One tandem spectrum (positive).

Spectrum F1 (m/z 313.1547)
95.0580:13 103.0547:12[C8H7+] 110.0726:22 115.0862:10[C5H11N2O+] 120.0809:100[C8H10N+] 121.0863:37 121.9913:8 130.0524:11[C8H6N2+•] 134.0772:10 136.9301:10 141.0025:14 148.0926:8 149.0302:13 149.0594:12[C9H9O2+] 150.0804:10 151.1073:10 155.0916:10 162.0624:13 166.0878:6 167.0935:12[C9H13NO2+•] 172.9509:8 179.0847:10[C14H11+] 191.9952:8 193.9170:13 195.0813:16[C14H11O+] 210.0733:10 210.1598:9 219.0583:7 221.1373:11 233.0645:7 237.0415:9 241.0388:9 242.1335:6 251.0762:13 257.0963:11 296.2965:7
Best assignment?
Likely formula C18H20N2O3 ([M+H]+, ion C18H21N2O3+). (p = 0.99). tR 200 s.
Candidates for C18H20N2O3 [M+H]+, with the chance of each: Phe-Phe, NC(Cc1ccccc1)C(=O)NC(Cc1ccccc1)C(=O)O 32%; Cc1ccc(NC(=O)NC(Cc2ccccc2)C(=O)O)cc1C 12%; Cc1cccc(NC(=O)NC(Cc2ccccc2)C(=O)O)c1C 5%; 2-[(4-ethylphenyl)carbamoylamino]-3-phenylpropanoic acid, CCc1ccc(NC(=O)NC(Cc2ccccc2)C(=O)O)cc1 3%; not listed 48%

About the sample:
Source given for the study: Pseudomonas aeruginosa group
Mass spectrometer: maXis
This injection: material: sputum (uncultured)
Project: WinCF pH Experiments
